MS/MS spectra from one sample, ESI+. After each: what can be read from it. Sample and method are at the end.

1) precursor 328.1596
85.029:2
85.065:100 C5H9O+
103.076:3
113.060:2
131.070:17 C6H11O3+
149.081:18 C6H13O4+
Call: Ion formula C12H26NO9+; adduct and structure open. Estimated probability 0.99. Observed at 0.9 min.

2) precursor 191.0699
77.039:2 C6H5+
79.055:3 C6H7+
91.055:3 C7H7+
95.049:4 C6H7O+
103.054:6 C8H7+
117.070:1 C9H9+
119.086:8 C9H11+
120.065:1
131.049:20 C9H7O+
132.057:3
135.080:3 C9H11O+
149.060:2 C9H9O2+
159.044:100 C10H7O2+
163.075:1 C10H11O2+
191.070:73 C11H11O3+ precursor
Call: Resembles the [M+H-H2O]+ spectrum of Sinapyl alcohol (COc1cc(C=CCO)cc(OC)c1O, m/z 193.0859); the precursor differs by -H2. (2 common, 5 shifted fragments) That gives C11H11O3+. The link is tentative. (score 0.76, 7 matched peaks). Observed at 0.6 min.

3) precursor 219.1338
85.029:1
86.097:83 C5H12N+
87.056:11 C3H7N2O+
98.976:1
100.991:2
119.085:1
128.107:5
132.102:100 C6H14NO2+
136.921:1
136.931:5
144.981:2
145.102:1
154.932:3
154.943:5
155.118:1 C8H15N2O+
172.097:1
172.942:5
172.953:5
172.975:1
173.128:64 C8H17N2O2+
177.968:1
187.040:1
190.953:2
190.986:3
201.123:10 C9H17N2O3+
208.997:1
219.134:16 C9H19N2O4+ precursor
Call: Level 3: C9H18N2O4 | [M+H]+ | Serylleucine or isomer | CC(C)CC(NC(=O)C(N)CO)C(=O)O. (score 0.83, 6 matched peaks). Observed at 1.0 min.

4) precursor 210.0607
111.008:8 C5H3O3+
129.018:100 C5H5O4+
139.002:33
147.029:31 C5H7O5+
150.064:3
157.013:39 C6H5O5+
175.024:11 C6H7O6+
178.058:5
193.034:1 C6H9O7+
196.068:2
Call: Level 2: Citric acid | C6H8O7 | [M+NH4]+ | O=C(O)CC(O)(CC(=O)O)C(=O)O. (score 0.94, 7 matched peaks). Observed at 0.8 min.

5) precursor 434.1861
75.045:34 C3H7O2+
81.034:1
85.029:97 C4H5O2+
87.045:1
90.055:2
91.039:73 C3H7O3+
93.055:100 C3H9O3+
97.029:58 C5H5O2+
99.044:6 C5H7O2+
103.039:5 C4H7O3+
106.050:1
109.029:2
115.039:5 C5H7O3+
117.055:3
120.066:2
127.039:58 C6H7O3+
129.055:3
145.049:92 C6H9O4+
163.060:88 C6H11O5+
171.065:2
237.097:2
255.107:19 C9H19O8+
Call: Ion C15H32NO13+, likely [M+NH4]+ of C15H28O13; structure open. Estimated probability 0.98. Observed at 0.6 min.
Chance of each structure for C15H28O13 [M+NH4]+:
  OCC(O)COC1OC(COC2OC(CO)C(O)C(O)C2O)C(O)C(O)C1O (9%)
  OCC1OC(OCC(O)COC2OC(CO)C(O)C(O)C2O)C(O)C(O)C1O (5%)
  2-(D-glucopyranosyloxy)-3-hydroxypropyl D-galactopyranoside, OCC(COC1OC(CO)C(O)C(O)C1O)OC1OC(CO)C(O)C(O)C1O (4%)
  not listed (82%)

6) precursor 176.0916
88.076:47 C4H10NO+
99.044:2
112.076:2
116.071:4 C5H10NO2+
117.055:7 C5H9O3+
130.049:1
130.086:100 C6H12NO2+
130.122:2
134.081:35 C5H12NO3+
176.092:7 C7H14NO4+ precursor
Call: Ion C7H14NO4+, likely [M+H]+ of C7H13NO4; structure open. Estimated probability 0.98. Observed at 0.9 min.

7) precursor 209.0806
79.055:2
81.071:2
82.014:3
91.055:6 C7H7+
93.070:13 C7H9+
95.050:3
100.025:4
100.991:3
103.054:3
105.070:4
107.049:7 C7H7O+
110.975:1
119.086:1
121.065:29 C8H9O+
126.970:1
128.986:2
131.049:20 C9H7O+
133.065:4 C9H9O+
134.036:5
135.044:16 C8H7O2+
139.039:1
144.981:2
144.999:1
146.996:1
148.052:3
149.060:97 C9H9O2+
159.044:19 C10H7O2+
165.007:2
168.014:9
172.976:3
177.054:100 C10H9O3+
186.025:4
190.986:6
191.070:19 C11H11O3+
195.065:41 C10H11O4+
209.081:25 C11H13O4+ precursor
Call: Ion formula C11H13O4+; adduct and structure open. Estimated probability 1.00. Observed at 0.8 min.

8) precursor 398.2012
81.070:22 C6H9+
81.879:2
91.055:4 C7H7+
93.070:7 C7H9+
95.049:7 C6H7O+
95.086:5 C7H11+
98.011:2
105.070:8 C8H9+
107.086:14 C8H11+
109.066:2
109.102:3
119.086:43 C9H11+
131.868:2
135.081:18 C9H11O+
137.096:25 C9H13O+
147.080:40 C10H11O+
153.091:5 C9H13O2+
165.091:100 C10H13O2+
183.101:63 C10H15O3+
201.112:4 C10H17O4+
205.978:2
342.814:2
Call: Ion C16H32NO10+, likely [M+NH4]+ of C16H28O10; structure open. Estimated probability 0.99. Observed at 0.9 min.

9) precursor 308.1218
123.053:6 C4H8N2NaO+
138.053:14 C5H9NNaO2+
151.048:9 C5H8N2NaO2+
152.031:7
162.052:19 C7H9NNaO2+
169.059:10 C5H10N2NaO3+
180.063:44 C7H11NNaO3+
182.792:3
211.105:19 C8H16N2NaO3+
222.043:6
247.106:7 C11H16N2NaO3+
263.100:43 C11H16N2NaO4+
291.095:48 C12H16N2NaO5+
308.122:100 C12H19N3NaO5+ precursor
Call: Ion C12H19N3NaO5+, likely [M+Na]+ of C12H19N3O5; structure open. Estimated probability 0.99. Observed at 1.1 min.
Chance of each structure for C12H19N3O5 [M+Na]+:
  CC(=O)N1CCCC1C(=O)NC(CCC(N)=O)C(=O)O (in silico) (20%)
  not listed (80%)

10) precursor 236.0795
106.050:1
133.016:3
149.011:100 C5H6KN2O+
162.043:37 C6H9KN3+
176.058:18 C7H11KN3+
177.066:17
192.090:11 C8H15KN3+
218.102:2
236.079:92 C9H15KN3O2+ precursor
Call: Ion formula C9H15KN3O2+; adduct and structure open. Another ion of the same compound would help confirm this. Estimated probability 0.96. Observed at 0.6 min.

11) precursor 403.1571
175.073:2 C9H12NaO2+
191.033:1
203.052:22 C6H12NaO6+
205.083:4 C10H14NaO3+
223.094:14 C10H16NaO4+
230.949:1
367.134:1
385.146:2 C16H26NaO9+
403.157:100 C16H28NaO10+ precursor
Call: Ion C16H28NaO10+, likely [M+Na]+ of C16H28O10; structure open. Estimated probability 0.99. Observed at 0.9 min.

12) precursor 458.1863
81.034:4 C5H5O+
85.029:96 C4H5O2+
85.066:9 C5H9O+
91.040:6 C3H7O3+
95.013:8 C5H3O2+
97.029:33 C5H5O2+
99.008:4
99.045:5 C5H7O2+
109.029:10 C6H5O2+
113.024:3
127.039:50 C6H7O3+
141.018:100 C6H5O4+
145.049:88 C6H9O4+
159.028:14 C6H7O5+
163.060:19 C6H11O5+
177.040:3
229.107:3
297.118:2
300.095:3
304.005:3
310.349:3
321.083:7
357.750:3
Call: Ion C17H32NO13+, likely [M+NH4]+ of C17H28O13; structure open. Estimated probability 1.00. Observed at 1.1 min.

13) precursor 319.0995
75.093:1
84.045:1
85.029:1
86.097:3
87.100:1
157.047:21 C5H10NaO4+
157.133:2
158.137:1
166.946:1
174.969:2
185.043:4 C6H10NaO5+
186.021:1
202.244:1
203.052:7 C6H12NaO6+
232.936:1
245.063:2 C8H14NaO7+
257.099:1
271.202:1
273.094:44 C10H18NaO7+
301.089:1
319.100:100 C11H20NaO9+ precursor
Call: Ion C11H20NaO9+, likely [M+Na]+ of C11H20O9; structure open. Estimated probability 0.97. Observed at 1.0 min.

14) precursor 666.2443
85.029:11 C4H5O2+
97.029:100 C5H5O2+
99.044:10 C5H7O2+
115.039:46 C5H7O3+
117.055:14 C5H9O3+
135.065:53 C5H11O4+
141.018:11 C6H5O4+
153.075:96 C5H13O5+
157.050:15 C7H9O4+
160.797:5
175.059:20 C7H11O5+
211.060:8 C10H11O5+
255.050:17 C11H11O7+
348.677:5
463.316:4
494.144:4
Call: Ion C24H44NO20+, likely [M+NH4]+ of C24H40O20; structure open. Estimated probability 0.98. Observed at 0.9 min.

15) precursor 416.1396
85.029:24 C4H5O2+
86.061:1
87.008:19 C3H3O3+
87.045:5 C4H7O2+
97.029:58 C5H5O2+
105.019:16 C3H5O4+
109.029:1
114.055:1
115.039:100 C5H7O3+
127.039:3
149.060:3
153.054:2
153.933:2
162.076:1
171.028:1
183.029:2
193.050:1
195.065:3
201.039:57 C8H9O6+
218.066:2
219.050:44 C8H11O7+
223.060:2
241.070:1
259.081:1
Call: Ion C14H26NO13+, likely [M+NH4]+ of C14H22O13; structure open. Estimated probability 0.96. Observed at 0.8 min.

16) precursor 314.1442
75.045:1
85.029:10 C4H5O2+
89.060:13 C4H9O2+
95.061:1
97.029:5 C5H5O2+
99.044:20 C5H7O2+
117.055:100 C5H9O3+
127.039:3
135.065:15 C5H11O4+
136.062:6
145.049:4 C6H9O4+
211.145:2
270.218:2
Call: Ion formula C11H24NO9+; adduct and structure open. Estimated probability 0.99. Observed at 0.8 min.

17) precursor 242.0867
85.029:10 C4H5O2+
87.045:10 C4H7O2+
89.024:10 C3H5O3+
97.029:2
101.024:17 C4H5O3+
103.039:4
105.018:1
111.008:2
115.039:79 C5H7O3+
127.039:4 C6H7O3+
129.018:37 C5H5O4+
133.049:7 C5H9O4+
143.034:37 C6H7O4+
145.049:4
147.029:1
157.013:49 C6H5O5+
159.029:4
161.044:36 C6H9O5+
171.029:24 C7H7O5+
175.024:3
189.039:100 C7H9O6+
207.050:6 C7H11O7+
224.076:3
Call: Ion C7H16NO8+, likely [M+NH4]+ of C7H12O8; structure open. Estimated probability 0.99. Observed at 0.7 min.
Chance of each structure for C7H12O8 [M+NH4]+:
  2,3,5-trihydroxy-4-methoxyhexanedioic acid, COC(C(O)C(=O)O)C(O)C(O)C(=O)O (7%)
  3,4,5,6-tetrahydroxy-4-methoxyoxane-2-carboxylic acid, COC1(O)C(O)C(O)OC(C(=O)O)C1O (4%)
  3,4,5,6-tetrahydroxy-3-methoxyoxane-2-carboxylic acid, COC1(O)C(C(=O)O)OC(O)C(O)C1O (4%)
  2,3,4-trihydroxy-5-methoxyhexanedioic acid, COC(C(=O)O)C(O)C(O)C(O)C(=O)O (in silico) (3%)
  not listed (82%)

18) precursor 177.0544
77.039:2
79.055:4
83.050:2
84.081:5
85.029:2
87.044:4
88.969:3
91.055:18 C7H7+
93.070:45 C7H9+
95.049:9 C6H7O+
98.976:3
101.008:2
103.054:4 C8H7+
105.070:14 C8H9+
107.049:3
110.013:4
113.964:3
117.070:2
119.018:9
121.065:29 C8H9O+
128.023:14
128.951:13
131.049:6 C9H7O+
131.070:2
131.090:2
135.044:3
135.926:4
135.945:5
136.062:2
137.028:3
145.029:2
146.961:4
149.060:100 C9H9O2+
153.937:3
159.044:8 C10H7O2+
177.054:58 C10H9O3+ precursor
Call: Ion formula C10H9O3+; adduct and structure open. Estimated probability 1.00. Observed at 0.7 min.

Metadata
Organism: Stachytarpheta cayennensis
Acquired on: Q Exactive
Extract: methanol-water (4:1)
Latitude and longitude as deposited: 21.64 N, 158.05 W
Method: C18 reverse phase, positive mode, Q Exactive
Material: plant
Study: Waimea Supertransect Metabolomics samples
